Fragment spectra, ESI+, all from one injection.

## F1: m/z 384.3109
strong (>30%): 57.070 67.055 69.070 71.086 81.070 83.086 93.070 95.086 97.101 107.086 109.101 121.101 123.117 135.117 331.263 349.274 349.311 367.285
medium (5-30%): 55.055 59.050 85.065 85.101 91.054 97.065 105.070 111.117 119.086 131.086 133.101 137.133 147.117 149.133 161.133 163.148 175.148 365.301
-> Composition C22H42NO4+; not identified further. Confidence 1.00. It comes off at 5.6 min.
Peak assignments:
- 55.055 C4H7+
- 57.070 C4H9+
- 59.050 C3H7O+
- 67.055 C5H7+
- 69.070 C5H9+
- 71.086 C5H11+
- 81.070 C6H9+
- 83.086 C6H11+
- 85.065 C5H9O+
- 85.101 C6H13+
- 91.054 C7H7+
- 93.070 C7H9+
- 95.086 C7H11+
- 97.065 C6H9O+
- 97.101 C7H13+
- 105.070 C8H9+
- 107.086 C8H11+
- 109.101 C8H13+
- 111.117 C8H15+
- 119.086 C9H11+
- 123.117 C9H15+
- 131.086 C10H11+
- 133.101 C10H13+
- 135.117 C10H15+
- 137.133 C10H17+
- 147.117 C11H15+
- 149.133 C11H17+
- 161.133 C12H17+
- 163.148 C12H19+
- 175.148 C13H19+
- 331.263 C22H35O2+
- 349.274 C22H37O3+
- 367.285 C22H39O4+

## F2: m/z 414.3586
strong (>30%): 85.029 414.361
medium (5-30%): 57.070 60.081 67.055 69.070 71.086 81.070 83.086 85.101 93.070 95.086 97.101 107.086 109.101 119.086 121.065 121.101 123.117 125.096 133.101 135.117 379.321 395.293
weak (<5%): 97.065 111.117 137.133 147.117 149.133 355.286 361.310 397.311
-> Fragments are those of a acylcarnitine. Mass fits CAR 17:0, C24H47NO4, as [M+H]+. It comes off at 5.7 min.
Peak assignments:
- 57.070 C4H9+
- 60.081 C3H10N+
- 67.055 C5H7+
- 69.070 C5H9+
- 71.086 C5H11+
- 81.070 C6H9+
- 83.086 C6H11+
- 85.029 C4H5O2+
- 85.101 C6H13+
- 93.070 C7H9+
- 95.086 C7H11+
- 97.065 C6H9O+
- 97.101 C7H13+
- 107.086 C8H11+
- 109.101 C8H13+
- 111.117 C8H15+
- 119.086 C9H11+
- 121.065 C8H9O+
- 123.117 C9H15+
- 125.096 C8H13O+
- 133.101 C10H13+
- 135.117 C10H15+
- 137.133 C10H17+
- 147.117 C11H15+
- 149.133 C11H17+
- 355.286 C21H39O4+
- 361.310 C24H41O2+
- 379.321 C24H43O3+
- 414.361 C24H48NO4+ (precursor)

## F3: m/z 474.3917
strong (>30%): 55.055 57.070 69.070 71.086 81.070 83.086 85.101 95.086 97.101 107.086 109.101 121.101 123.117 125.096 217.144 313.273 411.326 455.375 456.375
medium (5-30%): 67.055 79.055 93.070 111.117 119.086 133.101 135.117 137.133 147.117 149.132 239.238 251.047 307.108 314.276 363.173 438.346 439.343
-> Composition C30H52NO3+; not identified further. Confidence 0.97. It comes off at 5.8 min.
Peak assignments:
- 55.055 C4H7+
- 57.070 C4H9+
- 67.055 C5H7+
- 69.070 C5H9+
- 71.086 C5H11+
- 79.055 C6H7+
- 81.070 C6H9+
- 83.086 C6H11+
- 85.101 C6H13+
- 93.070 C7H9+
- 95.086 C7H11+
- 97.101 C7H13+
- 107.086 C8H11+
- 109.101 C8H13+
- 111.117 C8H15+
- 119.086 C9H11+
- 123.117 C9H15+
- 125.096 C8H13O+
- 133.101 C10H13+
- 135.117 C10H15+
- 137.133 C10H17+
- 147.117 C11H15+
- 149.132 C11H17+
- 239.238 C16H31O+
- 313.273 C19H37O3+
- 411.326 C28H43O2+
- 455.375 C30H49NO2+•

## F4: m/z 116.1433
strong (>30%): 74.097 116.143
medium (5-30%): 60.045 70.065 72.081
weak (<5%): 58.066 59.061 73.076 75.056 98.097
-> Likely formula C7H17N ([M+H]+, ion C7H18N+). Class: Organonitrogen compounds. Confidence 0.92. It comes off at 7.5 min.
Peak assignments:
- 58.066 C3H8N+
- 72.081 C4H10N+
- 74.097 C4H12N+
- 116.143 C7H18N+ (precursor)

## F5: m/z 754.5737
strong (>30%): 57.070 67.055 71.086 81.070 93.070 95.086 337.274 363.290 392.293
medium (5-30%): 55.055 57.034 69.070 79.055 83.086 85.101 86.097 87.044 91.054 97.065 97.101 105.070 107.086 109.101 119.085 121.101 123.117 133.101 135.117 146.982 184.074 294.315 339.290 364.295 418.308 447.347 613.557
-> Composition C43H81NO7P+; not identified further. Class: Glycerophospholipids. Confidence 0.99. It comes off at 7.7 min.
Peak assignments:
- 55.055 C4H7+
- 57.034 C3H5O+
- 57.070 C4H9+
- 67.055 C5H7+
- 69.070 C5H9+
- 71.086 C5H11+
- 79.055 C6H7+
- 81.070 C6H9+
- 83.086 C6H11+
- 85.101 C6H13+
- 86.097 C5H12N+
- 87.044 C4H7O2+
- 91.054 C7H7+
- 93.070 C7H9+
- 95.086 C7H11+
- 97.065 C6H9O+
- 97.101 C7H13+
- 105.070 C8H9+
- 107.086 C8H11+
- 109.101 C8H13+
- 119.085 C9H11+
- 123.117 C9H15+
- 133.101 C10H13+
- 135.117 C10H15+
- 184.074 C5H15NO4P+
- 294.315 C20H40N+
- 337.274 C21H37O3+
- 339.290 C21H39O3+
- 363.290 C23H39O3+
- 418.308 C22H45NO4P+
- 447.347 C28H47O4+
- 613.557 C41H73O3+

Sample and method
Source: Homo sapiens
Acquired on: Q Exactive
Preparation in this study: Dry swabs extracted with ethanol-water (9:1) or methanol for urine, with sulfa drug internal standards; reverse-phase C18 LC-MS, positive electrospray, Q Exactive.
This injection: extract: ethanol-water (9:1); clinical group: healthy; method: C18 positive ESI, Q Exactive; material: vagina
Title: Amerindians UrbanizationGradient
